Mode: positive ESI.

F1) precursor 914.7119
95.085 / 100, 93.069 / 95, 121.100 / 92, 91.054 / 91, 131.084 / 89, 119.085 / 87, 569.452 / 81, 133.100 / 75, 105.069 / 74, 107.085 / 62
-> Level 3: TG 56:11 | C59H92O6 | [M+NH4]+. Only the total of carbons and double bonds is known. Retention 66.6 min.
Assigned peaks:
- 91.054: C7H7+
- 93.069: C7H9+
- 95.085: C7H11+
- 105.069: C8H9+
- 107.085: C8H11+
- 119.085: C9H11+
- 121.100: C9H13+
- 131.084: C10H11+
- 133.100: C10H13+
- 569.452: C37H61O4+

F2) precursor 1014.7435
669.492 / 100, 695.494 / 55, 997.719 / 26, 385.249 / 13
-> Ion formula C67H100NO6+; adduct and structure open. Likely class: Glycerolipids. Estimated probability 0.92. Retention 66.7 min.
Assigned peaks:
- 385.249: C28H33O+
- 669.492: C41H67NO6+•
- 997.719: C67H97O6+

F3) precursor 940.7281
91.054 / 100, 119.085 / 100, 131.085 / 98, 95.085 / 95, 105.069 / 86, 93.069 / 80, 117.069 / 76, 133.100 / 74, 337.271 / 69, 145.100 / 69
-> Ion C61H98NO6+, likely [M+NH4]+ of C61H94O6; structure open. Likely class: Glycerolipids. Estimated probability 0.98. Retention 66.9 min.
Assigned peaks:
- 91.054: C7H7+
- 93.069: C7H9+
- 95.085: C7H11+
- 105.069: C8H9+
- 117.069: C9H9+
- 119.085: C9H11+
- 131.085: C10H11+
- 133.100: C10H13+
- 145.100: C11H13+
- 337.271: C21H37O3+

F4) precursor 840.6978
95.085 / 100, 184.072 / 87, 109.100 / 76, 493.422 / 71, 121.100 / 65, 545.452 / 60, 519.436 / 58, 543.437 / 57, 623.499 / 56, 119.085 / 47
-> Lipid: TG 50:6 (C53H90O6, [M+NH4]+). Retention 67.1 min.
Assigned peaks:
- 95.085: C7H11+
- 109.100: C8H13+
- 119.085: C9H11+
- 121.100: C9H13+
- 493.422: C31H57O4+
- 519.436: C33H59O4+
- 543.437: C35H59O4+
- 545.452: C35H61O4+
- 623.499: C41H67O4+

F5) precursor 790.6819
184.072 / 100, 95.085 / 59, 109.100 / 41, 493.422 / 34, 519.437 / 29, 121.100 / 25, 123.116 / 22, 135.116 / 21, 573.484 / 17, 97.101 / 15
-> Level 3: TG 46:3 | C49H88O6 | [M+NH4]+. Only the total of carbons and double bonds is known. Retention 67.2 min.
Assigned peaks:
- 95.085: C7H11+
- 97.101: C7H13+
- 109.100: C8H13+
- 121.100: C9H13+
- 123.116: C9H15+
- 135.116: C10H15+
- 493.422: C31H57O4+
- 519.437: C33H59O4+
- 573.484: C37H65O4+

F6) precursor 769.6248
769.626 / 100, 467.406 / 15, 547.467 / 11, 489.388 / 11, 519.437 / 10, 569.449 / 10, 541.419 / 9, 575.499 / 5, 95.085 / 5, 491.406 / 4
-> Ion C47H86NaO6+, likely [M+Na]+ of C47H86O6; structure open. Likely class: Glycerolipids. Estimated probability 0.92. Retention 67.2 min.
Assigned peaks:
- 95.085: C7H11+
- 489.388: C29H54NaO4+
- 541.419: C33H58NaO4+
- 569.449: C35H62NaO4+
- 769.626: precursor

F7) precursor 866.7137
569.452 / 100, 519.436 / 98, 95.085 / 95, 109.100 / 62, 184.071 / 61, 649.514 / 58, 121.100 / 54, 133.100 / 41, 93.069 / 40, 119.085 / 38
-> Level 3: TG 52:7 | C55H92O6 | [M+NH4]+. Retention 67.2 min.
Assigned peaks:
- 93.069: C7H9+
- 95.085: C7H11+
- 109.100: C8H13+
- 119.085: C9H11+
- 121.100: C9H13+
- 133.100: C10H13+
- 519.436: C33H59O4+
- 569.452: C37H61O4+
- 649.514: C43H69O4+

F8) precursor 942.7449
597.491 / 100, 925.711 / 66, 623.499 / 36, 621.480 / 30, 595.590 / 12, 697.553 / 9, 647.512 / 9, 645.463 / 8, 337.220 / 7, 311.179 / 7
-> Ion formula C61H100NO6+; adduct and structure open. Likely class: Glycerolipids. Estimated probability 0.96. Retention 67.8 min.
Assigned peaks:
- 311.179: C24H23+
- 623.499: C41H67O4+
- 697.553: C48H73O3+

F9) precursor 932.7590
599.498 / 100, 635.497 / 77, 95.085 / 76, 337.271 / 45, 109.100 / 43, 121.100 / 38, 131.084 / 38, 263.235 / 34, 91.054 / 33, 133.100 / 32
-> Lipid: TG 57:9 (C60H98O6, [M+NH4]+). Only the total of carbons and double bonds is known. Retention 68.2 min.
Assigned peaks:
- 91.054: C7H7+
- 95.085: C7H11+
- 109.100: C8H13+
- 121.100: C9H13+
- 131.084: C10H11+
- 133.100: C10H13+
- 263.235: C18H31O+
- 337.271: C21H37O3+
- 599.498: C39H67O4+
- 635.497: C42H67O4+

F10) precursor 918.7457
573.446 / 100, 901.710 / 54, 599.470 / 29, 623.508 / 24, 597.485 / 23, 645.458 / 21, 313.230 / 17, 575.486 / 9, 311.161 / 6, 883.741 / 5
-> Ion formula C59H100NO6+; adduct and structure open. Likely class: Glycerolipids. Estimated probability 1.00. Retention 68.4 min.
Assigned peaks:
- 311.161: C20H23O3+
- 573.446: C36H61O5+
- 597.485: C39H65O4+
- 623.508: C37H69NO6+•

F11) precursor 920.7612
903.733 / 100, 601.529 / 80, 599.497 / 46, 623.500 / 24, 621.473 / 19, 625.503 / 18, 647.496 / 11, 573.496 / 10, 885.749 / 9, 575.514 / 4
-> Level 3: TG 56:8 | C59H98O6 | [M+NH4]+. Retention 68.7 min.
Assigned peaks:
- 575.514: C41H67O+
- 599.497: C39H67O4+
- 601.529: C43H69O+
- 621.473: C40H63NO4+•
- 623.500: C41H67O4+
- 625.503: C40H67NO4+•

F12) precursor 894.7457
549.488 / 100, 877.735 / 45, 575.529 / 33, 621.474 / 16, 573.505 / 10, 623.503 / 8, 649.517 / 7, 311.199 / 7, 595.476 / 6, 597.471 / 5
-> Ion formula C57H100NO6+; adduct and structure open. Likely class: Glycerolipids. Estimated probability 1.00. Retention 68.7 min.
Assigned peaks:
- 311.199: C21H27O2+
- 549.488: C38H63NO+•
- 573.505: C34H69O6+
- 621.474: C40H63NO4+•
- 649.517: C43H69O4+

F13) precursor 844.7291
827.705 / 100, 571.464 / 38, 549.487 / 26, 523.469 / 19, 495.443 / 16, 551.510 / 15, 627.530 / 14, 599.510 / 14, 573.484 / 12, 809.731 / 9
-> triacylglycerol; TG 50:4; C53H94O6; [M+NH4]+. Sum composition; the individual chains are not resolved. Retention 68.9 min.
Assigned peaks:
- 523.469: C33H63O4+
- 549.487: C35H65O4+
- 573.484: C37H65O4+
- 627.530: C41H71O4+
- 827.705: C53H95O6+

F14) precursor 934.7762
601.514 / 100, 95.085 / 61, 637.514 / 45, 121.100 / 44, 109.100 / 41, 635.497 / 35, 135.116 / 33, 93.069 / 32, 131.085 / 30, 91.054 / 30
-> triacylglycerol; TG 57:8; C60H100O6; [M+NH4]+. Sum composition; the individual chains are not resolved. Retention 68.9 min.
Assigned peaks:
- 91.054: C7H7+
- 93.069: C7H9+
- 95.085: C7H11+
- 109.100: C8H13+
- 121.100: C9H13+
- 131.085: C10H11+
- 135.116: C10H15+
- 601.514: C39H69O4+
- 635.497: C42H67O4+
- 637.514: C42H69O4+

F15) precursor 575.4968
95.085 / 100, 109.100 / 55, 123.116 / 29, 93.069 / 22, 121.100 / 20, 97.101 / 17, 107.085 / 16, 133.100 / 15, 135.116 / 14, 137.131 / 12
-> Ion C37H67O4+, likely [M+H-H2O]+ of C37H68O5; structure open. Likely class: Glycerolipids. Estimated probability 0.94. Retention 68.9 min.
Assigned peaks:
- 93.069: C7H9+
- 95.085: C7H11+
- 97.101: C7H13+
- 107.085: C8H11+
- 109.100: C8H13+
- 121.100: C9H13+
- 123.116: C9H15+
- 133.100: C10H13+
- 135.116: C10H15+
- 137.131: C10H17+

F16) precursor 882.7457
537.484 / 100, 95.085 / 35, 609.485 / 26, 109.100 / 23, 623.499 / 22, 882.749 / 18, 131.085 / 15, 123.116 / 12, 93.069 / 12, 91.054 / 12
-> triacylglycerol; TG 53:6; C56H96O6; [M+NH4]+. Retention 69.2 min.
Assigned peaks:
- 91.054: C7H7+
- 93.069: C7H9+
- 95.085: C7H11+
- 109.100: C8H13+
- 123.116: C9H15+
- 131.085: C10H11+
- 537.484: C34H65O4+
- 609.485: C40H65O4+
- 623.499: C41H67O4+
- 882.749: precursor

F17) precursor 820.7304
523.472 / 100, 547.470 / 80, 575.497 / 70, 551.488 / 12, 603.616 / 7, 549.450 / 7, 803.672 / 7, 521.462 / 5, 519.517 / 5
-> triacylglycerol; TG 48:2; C51H94O6; [M+NH4]+. Only the total of carbons and double bonds is known. Retention 69.3 min.
Assigned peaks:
- 547.470: C35H63O4+
- 549.450: C34H61O5+
- 575.497: C37H67O4+

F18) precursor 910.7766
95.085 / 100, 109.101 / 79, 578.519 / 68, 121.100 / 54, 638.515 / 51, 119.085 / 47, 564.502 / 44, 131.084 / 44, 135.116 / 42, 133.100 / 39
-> Ion formula C58H104NO6+; adduct and structure open. Likely class: Glycerolipids. Estimated probability 1.00. Retention 69.5 min.
Assigned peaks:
- 95.085: C7H11+
- 109.101: C8H13+
- 119.085: C9H11+
- 121.100: C9H13+
- 131.084: C10H11+
- 133.100: C10H13+
- 135.116: C10H15+

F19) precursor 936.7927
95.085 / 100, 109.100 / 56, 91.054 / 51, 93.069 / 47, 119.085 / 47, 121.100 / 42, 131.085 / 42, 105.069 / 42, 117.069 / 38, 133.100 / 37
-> Ion C60H106NO6+, likely [M+NH4]+ of C60H102O6; structure open. Likely class: Glycerolipids. Estimated probability 0.99. Retention 69.8 min.
Assigned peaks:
- 91.054: C7H7+
- 93.069: C7H9+
- 95.085: C7H11+
- 105.069: C8H9+
- 109.100: C8H13+
- 117.069: C9H9+
- 119.085: C9H11+
- 121.100: C9H13+
- 131.085: C10H11+
- 133.100: C10H13+

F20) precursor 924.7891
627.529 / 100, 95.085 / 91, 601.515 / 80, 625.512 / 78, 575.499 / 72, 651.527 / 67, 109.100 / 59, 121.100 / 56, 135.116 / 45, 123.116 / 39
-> Ion formula C59H106NO6+; adduct and structure open. Likely class: Glycerolipids. Estimated probability 1.00. Retention 69.8 min.
Assigned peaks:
- 95.085: C7H11+
- 109.100: C8H13+
- 121.100: C9H13+
- 123.116: C9H15+
- 135.116: C10H15+
- 575.499: C37H67O4+
- 601.515: C39H69O4+
- 625.512: C41H69O4+
- 627.529: C41H71O4+
- 651.527: C43H71O4+

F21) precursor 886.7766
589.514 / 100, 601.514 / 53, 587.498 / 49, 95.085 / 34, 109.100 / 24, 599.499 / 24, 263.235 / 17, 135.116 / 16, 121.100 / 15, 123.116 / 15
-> Lipid: TG 53:4 (C56H100O6, [M+NH4]+). Retention 69.8 min.
Assigned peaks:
- 95.085: C7H11+
- 109.100: C8H13+
- 121.100: C9H13+
- 123.116: C9H15+
- 135.116: C10H15+
- 263.235: C18H31O+
- 587.498: C38H67O4+
- 589.514: C38H69O4+
- 599.499: C39H67O4+
- 601.514: C39H69O4+

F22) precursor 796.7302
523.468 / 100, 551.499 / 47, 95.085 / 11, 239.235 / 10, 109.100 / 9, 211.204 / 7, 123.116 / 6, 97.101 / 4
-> Level 3: TG 46:0 | C49H94O6 | [M+NH4]+. Sum composition; the individual chains are not resolved. Retention 69.8 min.
Assigned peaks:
- 95.085: C7H11+
- 97.101: C7H13+
- 109.100: C8H13+
- 123.116: C9H15+
- 211.204: C14H27O+
- 239.235: C16H31O+
- 523.468: C33H63O4+
- 551.499: C35H67O4+

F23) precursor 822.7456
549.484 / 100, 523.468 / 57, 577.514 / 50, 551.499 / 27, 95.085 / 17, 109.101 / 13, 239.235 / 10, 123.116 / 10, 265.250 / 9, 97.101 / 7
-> [M+NH4]+ of TG 48:1, C51H96O6 (rule-based lipid annotation). Retention 70.0 min.
Assigned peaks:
- 95.085: C7H11+
- 97.101: C7H13+
- 109.101: C8H13+
- 123.116: C9H15+
- 239.235: C16H31O+
- 265.250: C18H33O+
- 523.468: C33H63O4+
- 549.484: C35H65O4+
- 551.499: C35H67O4+
- 577.514: C37H69O4+

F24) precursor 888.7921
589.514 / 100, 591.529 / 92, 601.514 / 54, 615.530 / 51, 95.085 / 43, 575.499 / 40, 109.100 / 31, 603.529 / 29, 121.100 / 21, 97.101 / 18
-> Level 3: TG 53:3 | C56H102O6 | [M+NH4]+. Only the total of carbons and double bonds is known. Retention 70.5 min.
Assigned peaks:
- 95.085: C7H11+
- 97.101: C7H13+
- 109.100: C8H13+
- 121.100: C9H13+
- 575.499: C37H67O4+
- 589.514: C38H69O4+
- 591.529: C38H71O4+
- 601.514: C39H69O4+
- 603.529: C39H71O4+
- 615.530: C40H71O4+

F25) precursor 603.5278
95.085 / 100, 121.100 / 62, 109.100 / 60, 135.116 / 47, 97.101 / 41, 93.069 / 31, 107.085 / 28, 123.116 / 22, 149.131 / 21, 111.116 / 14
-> Ion formula C39H71O4+; adduct and structure open. Likely class: Glycerolipids. Estimated probability 1.00. Retention 70.8 min.
Assigned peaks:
- 93.069: C7H9+
- 95.085: C7H11+
- 97.101: C7H13+
- 107.085: C8H11+
- 109.100: C8H13+
- 111.116: C8H15+
- 121.100: C9H13+
- 123.116: C9H15+
- 135.116: C10H15+
- 149.131: C11H17+

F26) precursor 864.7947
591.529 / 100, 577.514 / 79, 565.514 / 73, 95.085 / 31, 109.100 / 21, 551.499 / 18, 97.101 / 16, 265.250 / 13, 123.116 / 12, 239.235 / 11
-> Lipid: TG 51:1 (C54H102O6, [M+NH4]+). Sum composition; the individual chains are not resolved. Retention 71.0 min.
Assigned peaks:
- 95.085: C7H11+
- 97.101: C7H13+
- 109.100: C8H13+
- 123.116: C9H15+
- 239.235: C16H31O+
- 265.250: C18H33O+
- 551.499: C35H67O4+
- 565.514: C36H69O4+
- 577.514: C37H69O4+
- 591.529: C38H71O4+

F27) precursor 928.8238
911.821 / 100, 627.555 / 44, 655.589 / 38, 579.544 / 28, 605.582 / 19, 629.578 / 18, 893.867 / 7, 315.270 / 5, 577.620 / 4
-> Ion formula C59H110NO6+; adduct and structure open. Likely class: Glycerolipids. Estimated probability 1.00. Retention 71.2 min.
Assigned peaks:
- 579.544: C41H71O+
- 605.582: C40H77O3+
- 627.555: C41H73NO3+•
- 911.821: C59H109NO5+•

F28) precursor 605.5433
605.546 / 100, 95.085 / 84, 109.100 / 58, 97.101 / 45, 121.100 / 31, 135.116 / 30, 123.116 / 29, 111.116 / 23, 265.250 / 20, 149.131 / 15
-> Ion formula C39H73O4+; adduct and structure open. Likely class: Glycerolipids. Estimated probability 0.96. Retention 71.4 min.
Assigned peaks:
- 95.085: C7H11+
- 97.101: C7H13+
- 109.100: C8H13+
- 111.116: C8H15+
- 121.100: C9H13+
- 123.116: C9H15+
- 135.116: C10H15+
- 149.131: C11H17+
- 265.250: C18H33O+
- 605.546: precursor

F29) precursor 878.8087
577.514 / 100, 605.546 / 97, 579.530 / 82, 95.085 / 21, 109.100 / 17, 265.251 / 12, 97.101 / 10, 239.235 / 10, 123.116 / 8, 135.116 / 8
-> [M+NH4]+ of TG 52:1, C55H104O6 (rule-based lipid annotation). Retention 71.6 min.
Assigned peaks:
- 95.085: C7H11+
- 97.101: C7H13+
- 109.100: C8H13+
- 123.116: C9H15+
- 135.116: C10H15+
- 239.235: C16H31O+
- 265.251: C18H33O+
- 577.514: C37H69O4+
- 579.530: C37H71O4+
- 605.546: C39H73O4+

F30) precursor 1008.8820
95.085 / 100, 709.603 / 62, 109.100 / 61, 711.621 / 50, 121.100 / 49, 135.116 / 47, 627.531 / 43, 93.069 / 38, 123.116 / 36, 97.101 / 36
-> Lipid: TG 62:6 (C65H114O6, [M+NH4]+). Retention 71.8 min.
Assigned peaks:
- 93.069: C7H9+
- 95.085: C7H11+
- 97.101: C7H13+
- 109.100: C8H13+
- 121.100: C9H13+
- 123.116: C9H15+
- 135.116: C10H15+
- 627.531: C41H71O4+
- 711.621: C47H83O4+

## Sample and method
Source: Mus musculus
Material: lung
Method: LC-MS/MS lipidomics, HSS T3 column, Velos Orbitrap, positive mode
Strain: C57BL/6J
Data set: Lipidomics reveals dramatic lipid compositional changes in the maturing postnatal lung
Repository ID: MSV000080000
